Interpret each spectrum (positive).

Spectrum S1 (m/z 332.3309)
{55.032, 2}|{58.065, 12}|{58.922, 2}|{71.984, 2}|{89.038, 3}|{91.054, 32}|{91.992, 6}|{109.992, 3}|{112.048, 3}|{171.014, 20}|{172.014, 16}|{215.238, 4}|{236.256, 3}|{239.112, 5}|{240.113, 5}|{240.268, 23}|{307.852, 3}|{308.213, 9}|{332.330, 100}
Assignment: [M]+ of C23H42N: Benzyl-dimethyl-tetradecylammonium, CCCCCCCCCCCCCC[N+](C)(C)Cc1ccccc1, or an isomer much like it. Estimated probability 0.96. Retention time: 17.1 min.
Ranked candidates for C23H42N [M]+: 47% Benzyl-dimethyl-tetradecylammonium, CCCCCCCCCCCCCC[N+](C)(C)Cc1ccccc1; 53% something else
Peak formulas, by exact mass: 332.330: C23H42N+ (precursor); 240.268: C16H34N+ (loss of C7H8); 91.054: C7H7+; 89.038: C7H5+; 58.065: C3H8N+

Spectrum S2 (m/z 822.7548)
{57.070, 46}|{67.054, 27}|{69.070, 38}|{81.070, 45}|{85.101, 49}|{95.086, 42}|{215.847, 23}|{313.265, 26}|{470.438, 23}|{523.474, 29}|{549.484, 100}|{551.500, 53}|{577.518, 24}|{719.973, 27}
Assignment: Level 3: TG 48:1 | C51H96O6 | [M+NH4]+. Retention time: 17.1 min.
Peak formulas, by exact mass: 577.518: C37H69O4+; 95.086: C7H11+; 85.101: C6H13+; 81.070: C6H9+; 69.070: C5H9+; 67.054: C5H7+; 57.070: C4H9+

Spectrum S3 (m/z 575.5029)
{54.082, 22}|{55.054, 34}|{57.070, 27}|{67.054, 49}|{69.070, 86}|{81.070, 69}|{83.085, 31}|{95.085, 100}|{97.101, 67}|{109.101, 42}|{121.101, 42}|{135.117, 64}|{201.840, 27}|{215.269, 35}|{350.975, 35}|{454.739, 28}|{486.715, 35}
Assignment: Ion formula C37H67O4+; adduct and structure open. Estimated probability 0.99. Retention time: 17.2 min.
Peak formulas, by exact mass: 135.117: C10H15+; 121.101: C9H13+; 109.101: C8H13+; 97.101: C7H13+; 95.085: C7H11+; 83.085: C6H11+; 81.070: C6H9+; 69.070: C5H9+; 67.054: C5H7+; 57.070: C4H9+; 55.054: C4H7+

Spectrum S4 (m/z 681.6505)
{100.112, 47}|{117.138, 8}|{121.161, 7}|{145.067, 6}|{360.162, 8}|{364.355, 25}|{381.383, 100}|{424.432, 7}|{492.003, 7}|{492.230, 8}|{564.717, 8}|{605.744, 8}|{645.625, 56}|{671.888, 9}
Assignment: C42H85N2O4+; most likely C42H84N2O4 as [M+H]+. No structure assigned. Likely class: Fatty Acyls. Estimated probability 0.97. Retention time: 17.2 min.
Ranked candidates for C42H84N2O4 [M+H]+: 30% CCCCCCC(O)CCCCCCCCCCC(=O)NCCCCCCNC(=O)CCCCCCCCCCC(O)CCCCCC; 70% something else
Peak formulas, by exact mass: 381.383: C24H49N2O+; 364.355: C24H46NO+; 117.138: C6H17N2+; 100.112: C6H14N+

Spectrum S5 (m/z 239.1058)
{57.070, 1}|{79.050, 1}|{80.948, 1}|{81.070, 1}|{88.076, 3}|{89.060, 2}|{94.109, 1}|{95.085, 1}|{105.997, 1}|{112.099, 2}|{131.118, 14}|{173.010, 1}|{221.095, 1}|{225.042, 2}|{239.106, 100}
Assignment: [M+H]+ of C8H18N2O4S: 4-(2-Hydroxyethyl)-1-piperazineethanesulfonic acid, O=S(=O)(O)CCN1CCN(CCO)CC1. Estimated probability 0.96. Retention time: 17.2 min.
Ranked candidates for C8H18N2O4S [M+H]+: 96% 4-(2-Hydroxyethyl)-1-piperazineethanesulfonic acid, O=S(=O)(O)CCN1CCN(CCO)CC1; 4% something else
Peak formulas, by exact mass: 239.106: C8H19N2O4S+ (precursor); 221.095: C8H17N2O3S+ (loss of H2O); 131.118: C6H15N2O+ from *N1CCN(CCO)CC1; 95.085: C7H11+ (loss of CH8N2O4S); 89.060: C4H9O2+ (loss of C4H10N2O2S); 88.076: C4H10NO+ (loss of C4H9NO3S); 81.070: C6H9+ (loss of C2H10N2O4S); 57.070: C4H9+ (loss of C4H10N2O4S)

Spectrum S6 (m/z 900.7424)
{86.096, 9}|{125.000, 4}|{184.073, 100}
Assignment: Level 3: PC 44:1 | C52H102NO8P | [M+H]+. Retention time: 17.2 min.
Peak formulas, by exact mass: 184.073: C5H15NO4P+; 86.096: C5H12N+

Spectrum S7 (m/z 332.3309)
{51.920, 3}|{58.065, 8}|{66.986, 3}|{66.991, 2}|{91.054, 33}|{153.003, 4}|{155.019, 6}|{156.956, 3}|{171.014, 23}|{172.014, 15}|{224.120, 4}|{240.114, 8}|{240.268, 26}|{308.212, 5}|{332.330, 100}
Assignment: [M]+ of C23H42N: Benzyl-dimethyl-tetradecylammonium, CCCCCCCCCCCCCC[N+](C)(C)Cc1ccccc1, or an isomer much like it. Likely class: Benzene and substituted derivatives. Estimated probability 0.97. Retention time: 17.2 min.
Ranked candidates for C23H42N [M]+: 48% Benzyl-dimethyl-tetradecylammonium, CCCCCCCCCCCCCC[N+](C)(C)Cc1ccccc1; 52% something else
Peak formulas, by exact mass: 332.330: C23H42N+ (precursor); 240.268: C16H34N+ (loss of C7H8); 91.054: C7H7+; 58.065: C3H8N+

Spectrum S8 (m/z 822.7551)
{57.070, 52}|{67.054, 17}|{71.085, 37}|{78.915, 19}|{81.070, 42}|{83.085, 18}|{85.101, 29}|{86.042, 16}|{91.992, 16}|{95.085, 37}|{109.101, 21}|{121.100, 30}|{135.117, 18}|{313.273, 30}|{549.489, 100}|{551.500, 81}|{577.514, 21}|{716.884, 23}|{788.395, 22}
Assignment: triacylglycerol; TG 48:1; C51H96O6; [M+NH4]+. Retention time: 17.2 min.
Peak formulas, by exact mass: 313.273: C19H37O3+; 135.117: C10H15+; 121.100: C9H13+; 109.101: C8H13+; 95.085: C7H11+; 85.101: C6H13+; 83.085: C6H11+; 81.070: C6H9+; 71.085: C5H11+; 67.054: C5H7+; 57.070: C4H9+

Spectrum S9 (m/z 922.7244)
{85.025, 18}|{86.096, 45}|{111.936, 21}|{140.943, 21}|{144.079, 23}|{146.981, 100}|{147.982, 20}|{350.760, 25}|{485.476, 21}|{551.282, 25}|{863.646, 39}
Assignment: Lipid PC 44:1 (C52H102NO8P, [M+Na]+); chains and positions are not fixed. This ion alone may not settle the call. Estimated probability 0.93. Retention time: 17.3 min.
Peak formulas, by exact mass: 863.646: C49H93NaO8P+ (loss of C3H9N); 146.981: C2H5NaO4P+; 144.079: C8H11NNa+; 86.096: C5H12N+

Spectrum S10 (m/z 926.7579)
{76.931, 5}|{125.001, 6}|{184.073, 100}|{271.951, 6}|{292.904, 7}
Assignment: [M+H]+ of PC 46:2, C54H104NO8P (rule-based lipid annotation). Sum composition; the individual chains are not resolved. Retention time: 17.3 min.
Peak formulas, by exact mass: 184.073: C5H15NO4P+; 125.001: C2H6O4P+

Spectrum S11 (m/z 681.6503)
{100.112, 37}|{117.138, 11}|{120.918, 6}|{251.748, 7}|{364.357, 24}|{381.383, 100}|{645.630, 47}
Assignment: C42H85N2O4+; most likely C42H84N2O4 as [M+H]+. No structure assigned. Likely class: Fatty Acyls. Estimated probability 0.99. Retention time: 17.3 min.
Ranked candidates for C42H84N2O4 [M+H]+: 30% CCCCCCC(O)CCCCCCCCCCC(=O)NCCCCCCNC(=O)CCCCCCCCCCC(O)CCCCCC; 70% something else
Peak formulas, by exact mass: 645.630: C42H81N2O2+ (loss of 2 H2O); 381.383: C24H49N2O+; 364.357: C24H46NO+; 117.138: C6H17N2+; 100.112: C6H14N+

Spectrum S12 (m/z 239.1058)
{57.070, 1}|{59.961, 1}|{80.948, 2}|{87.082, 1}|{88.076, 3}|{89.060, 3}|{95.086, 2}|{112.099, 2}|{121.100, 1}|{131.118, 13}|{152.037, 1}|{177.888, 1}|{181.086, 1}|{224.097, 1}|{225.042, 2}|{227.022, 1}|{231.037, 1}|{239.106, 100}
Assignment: [M+H]+ of C8H18N2O4S: 4-(2-Hydroxyethyl)-1-piperazineethanesulfonic acid, O=S(=O)(O)CCN1CCN(CCO)CC1. Likely class: Diazinanes. Estimated probability 0.96. Retention time: 17.3 min.
Ranked candidates for C8H18N2O4S [M+H]+: 96% 4-(2-Hydroxyethyl)-1-piperazineethanesulfonic acid, O=S(=O)(O)CCN1CCN(CCO)CC1; 4% something else
Peak formulas, by exact mass: 239.106: C8H19N2O4S+ (precursor); 152.037: C4H10NO3S+ (loss of C4H9NO); 131.118: C6H15N2O+ from *N1CCN(CCO)CC1; 95.086: C7H11+ (loss of CH8N2O4S); 89.060: C4H9O2+ (loss of C4H10N2O2S); 88.076: C4H10NO+ (loss of C4H9NO3S); 57.070: C4H9+ (loss of C4H10N2O4S)

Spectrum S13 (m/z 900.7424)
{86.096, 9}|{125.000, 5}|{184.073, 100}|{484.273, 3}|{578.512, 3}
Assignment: phosphatidylcholine; PC 44:1; C52H102NO8P; [M+H]+. Retention time: 17.3 min.
Peak formulas, by exact mass: 184.073: C5H15NO4P+; 125.000: C2H6O4P+; 86.096: C5H12N+

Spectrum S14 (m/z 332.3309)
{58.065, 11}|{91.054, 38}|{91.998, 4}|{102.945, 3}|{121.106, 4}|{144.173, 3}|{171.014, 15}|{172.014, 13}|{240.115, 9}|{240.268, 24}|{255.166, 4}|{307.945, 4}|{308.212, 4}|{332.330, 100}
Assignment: [M]+ of C23H42N: Benzyl-dimethyl-tetradecylammonium, CCCCCCCCCCCCCC[N+](C)(C)Cc1ccccc1, or an isomer much like it. Estimated probability 0.97. Retention time: 17.3 min.
Ranked candidates for C23H42N [M]+: 48% Benzyl-dimethyl-tetradecylammonium, CCCCCCCCCCCCCC[N+](C)(C)Cc1ccccc1; 52% something else
Peak formulas, by exact mass: 332.330: C23H42N+ (precursor); 240.268: C16H34N+ (loss of C7H8); 91.054: C7H7+; 58.065: C3H8N+

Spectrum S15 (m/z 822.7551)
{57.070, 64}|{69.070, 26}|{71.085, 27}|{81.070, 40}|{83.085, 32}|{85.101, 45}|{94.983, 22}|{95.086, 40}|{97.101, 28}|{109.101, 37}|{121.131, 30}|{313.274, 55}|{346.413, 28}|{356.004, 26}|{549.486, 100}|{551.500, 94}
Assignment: [M+NH4]+ of TG 48:1, C51H96O6 (rule-based lipid annotation). Retention time: 17.4 min.
Peak formulas, by exact mass: 551.500: C35H67O4+; 549.486: C35H65O4+; 313.274: C19H37O3+; 109.101: C8H13+; 97.101: C7H13+; 95.086: C7H11+; 85.101: C6H13+; 83.085: C6H11+; 81.070: C6H9+; 71.085: C5H11+; 69.070: C5H9+; 57.070: C4H9+

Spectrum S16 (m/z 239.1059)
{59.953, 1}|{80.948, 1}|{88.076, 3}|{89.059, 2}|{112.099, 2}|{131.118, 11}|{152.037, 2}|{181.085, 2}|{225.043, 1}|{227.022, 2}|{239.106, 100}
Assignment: [M+H]+ of C8H18N2O4S: 4-(2-Hydroxyethyl)-1-piperazineethanesulfonic acid, O=S(=O)(O)CCN1CCN(CCO)CC1. Likely class: Diazinanes. Estimated probability 0.98. Retention time: 17.4 min.
Ranked candidates for C8H18N2O4S [M+H]+: 98% 4-(2-Hydroxyethyl)-1-piperazineethanesulfonic acid, O=S(=O)(O)CCN1CCN(CCO)CC1; 2% something else
Peak formulas, by exact mass: 239.106: C8H19N2O4S+ (precursor); 152.037: C4H10NO3S+ (loss of C4H9NO); 131.118: C6H15N2O+ from *N1CCN(CCO)CC1; 89.059: C4H9O2+ (loss of C4H10N2O2S); 88.076: C4H10NO+ (loss of C4H9NO3S)

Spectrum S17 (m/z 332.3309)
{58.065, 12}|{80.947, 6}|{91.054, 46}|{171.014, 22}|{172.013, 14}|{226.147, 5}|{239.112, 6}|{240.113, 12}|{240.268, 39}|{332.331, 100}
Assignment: [M]+ of C23H42N: Benzyl-dimethyl-tetradecylammonium, CCCCCCCCCCCCCC[N+](C)(C)Cc1ccccc1, or an isomer much like it. Likely class: Benzene and substituted derivatives. Estimated probability 0.98. Retention time: 17.5 min.
Ranked candidates for C23H42N [M]+: 48% Benzyl-dimethyl-tetradecylammonium, CCCCCCCCCCCCCC[N+](C)(C)Cc1ccccc1; 52% something else
Peak formulas, by exact mass: 332.331: C23H42N+ (precursor); 240.268: C16H34N+ (loss of C7H8); 91.054: C7H7+; 58.065: C3H8N+

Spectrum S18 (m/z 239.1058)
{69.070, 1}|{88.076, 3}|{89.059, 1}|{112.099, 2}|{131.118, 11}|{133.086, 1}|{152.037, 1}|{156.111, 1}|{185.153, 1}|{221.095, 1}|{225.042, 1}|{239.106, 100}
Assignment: [M+H]+ of C8H18N2O4S: 4-(2-Hydroxyethyl)-1-piperazineethanesulfonic acid, O=S(=O)(O)CCN1CCN(CCO)CC1. Likely class: Diazinanes. Estimated probability 0.98. Retention time: 17.6 min.
Ranked candidates for C8H18N2O4S [M+H]+: 98% 4-(2-Hydroxyethyl)-1-piperazineethanesulfonic acid, O=S(=O)(O)CCN1CCN(CCO)CC1; 2% something else
Peak formulas, by exact mass: 239.106: C8H19N2O4S+ (precursor); 221.095: C8H17N2O3S+ (loss of H2O); 152.037: C4H10NO3S+ (loss of C4H9NO); 133.086: C6H13O3+ (loss of C2H6N2OS); 131.118: C6H15N2O+ from *N1CCN(CCO)CC1; 89.059: C4H9O2+ (loss of C4H10N2O2S); 88.076: C4H10NO+ (loss of C4H9NO3S); 69.070: C5H9+ (loss of C3H10N2O4S)

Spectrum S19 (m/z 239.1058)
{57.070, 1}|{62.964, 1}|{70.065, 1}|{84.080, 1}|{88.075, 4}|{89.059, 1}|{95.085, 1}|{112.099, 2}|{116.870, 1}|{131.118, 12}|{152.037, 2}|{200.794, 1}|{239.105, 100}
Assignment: C8H18N2O4S, [M+H]+: 4-(2-Hydroxyethyl)-1-piperazineethanesulfonic acid or an isomer (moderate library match). O=S(=O)([O-])CCN1CC[NH+](CCO)CC1. Belongs to Organoheterocyclic compounds / Diazinanes. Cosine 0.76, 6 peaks. Retention time: 17.7 min.
Peak formulas, by exact mass: 239.105: C8H19N2O4S+ (precursor); 152.037: C4H10NO3S+ (loss of C4H9NO); 131.118: C6H15N2O+ (loss of C2H4O3S); 88.075: C4H10NO+ (loss of C4H9NO3S); 84.080: C5H10N+ (loss of C3H9NO4S); 70.065: C4H8N+ (loss of C4H11NO4S)

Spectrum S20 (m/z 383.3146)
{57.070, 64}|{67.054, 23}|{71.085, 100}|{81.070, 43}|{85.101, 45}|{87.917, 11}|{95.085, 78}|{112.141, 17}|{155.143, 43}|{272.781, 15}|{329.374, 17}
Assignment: Ion formula C23H43O4+; adduct and structure open. Likely class: Glycerolipids. Estimated probability 1.00. Retention time: 18.8 min.
Peak formulas, by exact mass: 155.143: C10H19O+; 95.085: C7H11+; 85.101: C6H13+; 81.070: C6H9+; 71.085: C5H11+; 67.054: C5H7+; 57.070: C4H9+

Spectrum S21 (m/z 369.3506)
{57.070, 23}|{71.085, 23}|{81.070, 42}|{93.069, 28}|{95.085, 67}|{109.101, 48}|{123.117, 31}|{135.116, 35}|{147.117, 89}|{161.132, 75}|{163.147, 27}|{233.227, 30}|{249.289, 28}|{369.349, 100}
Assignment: Ion formula C27H45+; adduct and structure open. Likely class: Steroids and steroid derivatives. Estimated probability 1.00. Retention time: 19.0 min.
Peak formulas, by exact mass: 369.349: C27H45+ (precursor); 233.227: C17H29+ (loss of C10H16); 163.147: C12H19+; 161.132: C12H17+; 147.117: C11H15+; 135.116: C10H15+; 123.117: C9H15+; 109.101: C8H13+; 95.085: C7H11+; 93.069: C7H9+; 81.070: C6H9+; 71.085: C5H11+; 57.070: C4H9+

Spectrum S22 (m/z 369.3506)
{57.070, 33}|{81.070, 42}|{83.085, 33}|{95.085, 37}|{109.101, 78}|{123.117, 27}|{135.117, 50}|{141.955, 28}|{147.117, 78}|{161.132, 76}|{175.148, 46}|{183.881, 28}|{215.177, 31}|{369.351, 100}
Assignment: Ion formula C27H45+; adduct and structure open. Likely class: Steroids and steroid derivatives. Estimated probability 1.00. Retention time: 19.2 min.
Peak formulas, by exact mass: 369.351: C27H45+ (precursor); 175.148: C13H19+ (loss of C14H26); 161.132: C12H17+; 147.117: C11H15+; 135.117: C10H15+; 123.117: C9H15+; 109.101: C8H13+; 95.085: C7H11+; 83.085: C6H11+; 81.070: C6H9+; 57.070: C4H9+

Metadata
Organism: Homo sapiens
Mass spectrometer: Thermo Q Exactive Orbitrap
Time: 24 hours
Material: lung cancer cells
Method: reversed phase C18, positive mode
Treatment: 13C3 serine tracer
Strain: A549
Genotype: wild type
Data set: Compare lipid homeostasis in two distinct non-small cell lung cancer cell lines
